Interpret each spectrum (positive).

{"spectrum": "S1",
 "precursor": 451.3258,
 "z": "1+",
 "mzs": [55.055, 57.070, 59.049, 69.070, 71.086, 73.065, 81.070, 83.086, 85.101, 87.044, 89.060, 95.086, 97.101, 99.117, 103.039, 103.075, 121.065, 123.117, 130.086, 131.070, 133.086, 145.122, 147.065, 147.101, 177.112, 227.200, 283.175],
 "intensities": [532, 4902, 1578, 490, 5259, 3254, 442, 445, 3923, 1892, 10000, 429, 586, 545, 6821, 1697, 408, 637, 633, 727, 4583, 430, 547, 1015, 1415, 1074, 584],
 "annotation": ["C4H7+", "C4H9+", "C3H7O+", "C5H9+", "C5H11+", "C4H9O+", "C6H9+", "C6H11+", "C6H13+", "C4H7O2+", "C4H9O2+", "C7H11+", "C7H13+", "C7H15+", "C4H7O3+", "C5H11O2+", "C8H9O+", "C9H15+", "", "C6H11O3+", "C6H13O3+", "C8H17O2+", "C6H11O4+", "C7H15O3+", "C8H17O4+", "C14H27O2+", "C12H27O7+"]}
Call: Composition C23H47O8+; not identified further. Another ion of the same compound would help confirm this. Estimated probability 0.91. Elutes at 7.0 min.

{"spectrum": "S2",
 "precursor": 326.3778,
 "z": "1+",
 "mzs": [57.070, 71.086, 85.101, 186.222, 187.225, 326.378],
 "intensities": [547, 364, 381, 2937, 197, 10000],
 "annotation": ["C4H9+", "C5H11+", "C6H13+", "C12H28N+", "", "precursor"]}
Call: Composition C22H48N+; not identified further. Estimated probability 1.00. Elutes at 7.1 min.

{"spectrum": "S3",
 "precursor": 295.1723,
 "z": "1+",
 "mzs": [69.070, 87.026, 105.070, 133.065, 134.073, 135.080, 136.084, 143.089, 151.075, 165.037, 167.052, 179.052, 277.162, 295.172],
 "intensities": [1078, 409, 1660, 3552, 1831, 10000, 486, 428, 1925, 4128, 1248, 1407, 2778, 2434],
 "annotation": ["C5H9+", "C4H7S+", "C8H9+", "C9H9O+", "C9H10O+•", "C9H11O+", "", "C8H15S+", "C9H11O2+", "C9H9OS+", "C9H11OS+", "C10H11OS+", "C17H25OS+ (H2O lost)", "precursor"]}
Call: Ion formula probably C17H27O2S+. Estimated probability 0.79. Elutes at 7.4 min.

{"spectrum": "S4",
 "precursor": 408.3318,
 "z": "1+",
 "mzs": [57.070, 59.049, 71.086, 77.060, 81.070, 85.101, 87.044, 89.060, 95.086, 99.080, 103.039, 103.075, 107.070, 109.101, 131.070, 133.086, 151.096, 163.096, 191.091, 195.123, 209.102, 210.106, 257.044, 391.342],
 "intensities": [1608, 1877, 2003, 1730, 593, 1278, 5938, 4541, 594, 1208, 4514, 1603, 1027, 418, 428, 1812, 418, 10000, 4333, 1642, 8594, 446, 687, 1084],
 "annotation": ["C4H9+", "C3H7O+", "C5H11+", "C3H9O2+", "C6H9+", "C6H13+", "C4H7O2+", "", "C7H11+", "C6H11O+", "C4H7O3+", "C5H11O2+", "C4H11O3+", "C8H13+", "C6H11O3+", "", "C6H15O4+", "C7H15O4+", "C8H15O5+", "C8H19O5+", "C8H17O6+", "", "", ""]}
Call: C21H46NO6+; most likely C21H42O6 as [M+NH4]+. No structure assigned. Likely class: Carboxylic acids and derivatives. Estimated probability 0.96. Elutes at 7.6 min.
Possible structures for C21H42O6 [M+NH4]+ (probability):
2-[2-[2-(2-tridecoxyethoxy)ethoxy]ethoxy]acetic acid, CCCCCCCCCCCCCOCCOCCOCCOCC(=O)O 0.30
other 0.70

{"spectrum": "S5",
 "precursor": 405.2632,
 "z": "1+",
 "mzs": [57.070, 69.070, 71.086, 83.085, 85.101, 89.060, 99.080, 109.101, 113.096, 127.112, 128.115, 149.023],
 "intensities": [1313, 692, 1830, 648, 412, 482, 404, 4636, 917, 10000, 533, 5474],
 "annotation": ["C4H9+", "C5H9+", "C5H11+", "C6H11+", "C6H13+", "", "C6H11O+", "C8H13+", "C7H13O+", "C8H15O+", "", "C8H5O3+"]}
Call: C24H37O5+; most likely C24H36O5 as [M+H]+. No structure assigned. Estimated probability 0.96. Elutes at 7.9 min.

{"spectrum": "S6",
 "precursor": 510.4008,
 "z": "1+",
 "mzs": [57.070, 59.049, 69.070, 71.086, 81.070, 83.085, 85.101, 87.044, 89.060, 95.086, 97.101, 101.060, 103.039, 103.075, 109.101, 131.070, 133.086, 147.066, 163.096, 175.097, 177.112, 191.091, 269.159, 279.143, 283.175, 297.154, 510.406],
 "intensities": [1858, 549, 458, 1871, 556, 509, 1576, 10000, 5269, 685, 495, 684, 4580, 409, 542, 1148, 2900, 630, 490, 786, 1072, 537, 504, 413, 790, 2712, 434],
 "annotation": ["C4H9+", "C3H7O+", "C5H9+", "C5H11+", "C6H9+", "C6H11+", "C6H13+", "C4H7O2+", "C4H9O2+", "C7H11+", "C7H13+", "C5H9O2+", "C4H7O3+", "C5H11O2+", "C8H13+", "C6H11O3+", "C6H13O3+", "C6H11O4+", "C7H15O4+", "C8H15O4+", "C8H17O4+", "C8H15O5+", "C11H25O7+", "C12H23O7+", "C12H27O7+", "C12H25O8+", ""]}
Call: C26H56NO8+; most likely C26H52O8 as [M+NH4]+. No structure assigned. Estimated probability 0.92. Elutes at 8.0 min.
Possible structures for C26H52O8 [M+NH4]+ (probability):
CCCCCCCCCCCCCCOCCOCCOCCOCCOCCOCC(=O)O 0.13
other 0.87

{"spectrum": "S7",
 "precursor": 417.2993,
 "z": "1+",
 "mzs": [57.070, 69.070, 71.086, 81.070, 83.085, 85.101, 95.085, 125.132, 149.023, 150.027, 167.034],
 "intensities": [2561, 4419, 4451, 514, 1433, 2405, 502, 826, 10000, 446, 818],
 "annotation": ["C4H9+", "C5H9+", "C5H11+", "", "C6H11+", "C6H13+", "", "C9H17+", "C8H5O3+", "", "C8H7O4+"]}
Call: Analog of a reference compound (CC(CC(=O)OCC=CCO)C1CCC2C3CCC4CC(O)CCC4(C)C3CCC12C); mass difference -16.0313, -CH4. (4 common, 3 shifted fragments) Ion C26H41O4+, neutral C26H40O4. Treat the relationship as a lead only. Elutes at 8.1 min.

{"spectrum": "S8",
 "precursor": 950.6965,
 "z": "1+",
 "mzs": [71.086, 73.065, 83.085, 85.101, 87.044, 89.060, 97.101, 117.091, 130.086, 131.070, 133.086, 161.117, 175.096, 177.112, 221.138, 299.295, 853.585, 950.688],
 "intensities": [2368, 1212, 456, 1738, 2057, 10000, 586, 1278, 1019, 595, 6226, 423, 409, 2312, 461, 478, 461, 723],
 "annotation": ["C5H11+", "C4H9O+", "C6H11+", "C6H13+", "C4H7O2+", "C4H9O2+", "C7H13+", "C6H13O2+", "", "C6H11O3+", "C6H13O3+", "C8H17O3+", "C8H15O4+", "C8H17O4+", "C10H21O5+", "C19H39O2+", "", "precursor"]}
Call: C47H100NO17+; most likely C47H96O17 as [M+NH4]+. No structure assigned. Estimated probability 0.94. Elutes at 8.2 min.
Possible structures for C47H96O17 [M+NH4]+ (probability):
CCCCCCCCCCCCCCCOCCOCCOCCOCCOCCOCCOCCOCCOCCOCCOCCOCCOCCOCCOCCOCCO 0.29
other 0.71

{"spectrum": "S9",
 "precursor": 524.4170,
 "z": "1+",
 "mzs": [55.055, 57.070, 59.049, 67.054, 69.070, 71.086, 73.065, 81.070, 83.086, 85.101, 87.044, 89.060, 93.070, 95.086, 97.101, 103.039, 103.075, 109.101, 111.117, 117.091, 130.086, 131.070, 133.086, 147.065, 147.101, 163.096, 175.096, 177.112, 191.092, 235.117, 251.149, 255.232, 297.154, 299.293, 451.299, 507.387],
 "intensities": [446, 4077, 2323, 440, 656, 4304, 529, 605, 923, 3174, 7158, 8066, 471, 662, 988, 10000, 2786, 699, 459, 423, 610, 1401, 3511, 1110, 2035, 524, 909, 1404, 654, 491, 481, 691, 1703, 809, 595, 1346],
 "annotation": ["C4H7+", "C4H9+", "C3H7O+", "C5H7+", "C5H9+", "C5H11+", "C4H9O+", "C6H9+", "C6H11+", "C6H13+", "C4H7O2+", "", "C7H9+", "C7H11+", "C7H13+", "C4H7O3+", "C5H11O2+", "C8H13+", "C8H15+", "C6H13O2+", "", "C6H11O3+", "", "C6H11O4+", "C7H15O3+", "C7H15O4+", "C8H15O4+", "", "C8H15O5+", "C10H19O6+", "C11H23O6+", "C16H31O2+", "C12H25O8+", "C19H39O2+", "", ""]}
Call: C27H58NO8+; most likely C27H54O8 as [M+NH4]+. No structure assigned. Estimated probability 0.98. Elutes at 8.4 min.

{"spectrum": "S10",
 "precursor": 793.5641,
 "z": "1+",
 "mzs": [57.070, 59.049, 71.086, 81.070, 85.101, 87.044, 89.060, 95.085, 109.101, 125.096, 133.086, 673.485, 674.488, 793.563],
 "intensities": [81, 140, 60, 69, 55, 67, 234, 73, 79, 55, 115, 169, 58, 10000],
 "annotation": ["C4H9+", "C3H7O+", "C5H11+", "C6H9+", "C6H13+", "C4H7O2+", "C4H9O2+", "C7H11+", "C8H13+", "C8H13O+", "C6H13O3+", "C35H70NaO10+", "", "precursor"]}
Call: C40H82NaO13+; most likely C40H82O13 as [M+Na]+. No structure assigned. Another ion of the same compound would help confirm this. Estimated probability 0.90. Elutes at 8.6 min.

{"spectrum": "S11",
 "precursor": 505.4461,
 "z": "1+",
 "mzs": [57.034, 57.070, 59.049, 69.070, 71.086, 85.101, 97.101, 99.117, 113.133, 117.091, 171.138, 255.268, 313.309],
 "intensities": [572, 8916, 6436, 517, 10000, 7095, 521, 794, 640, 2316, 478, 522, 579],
 "annotation": ["C3H5O+", "C4H9+", "C3H7O+", "C5H9+", "C5H11+", "C6H13+", "C7H13+", "C7H15+", "C8H17+", "C6H13O2+", "C10H19O2+", "C17H35O+", ""]}
Call: C29H61O6+; most likely C29H60O6 as [M+H]+. No structure assigned. Estimated probability 0.99. Elutes at 9.7 min.
Possible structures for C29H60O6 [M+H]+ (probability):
CCCCCCCCCCCCCCOCC(C)OCC(C)OCC(C)OCC(C)OCC(C)O (in silico) 0.19
CCCCCCCCCCCCCCOC(C)COC(C)COC(C)COC(C)COC(C)CO (in silico) 0.04
other 0.77

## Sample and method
Source given for the study: built environment
Acquired on: Q Exactive
Sample metadata: material: linoleum surface swab; setting: teaching building; method: C18 positive ESI Q Exactive Plus; surface location: Floor 4 floor under water fountain; extract: 50% ethanol
Dataset: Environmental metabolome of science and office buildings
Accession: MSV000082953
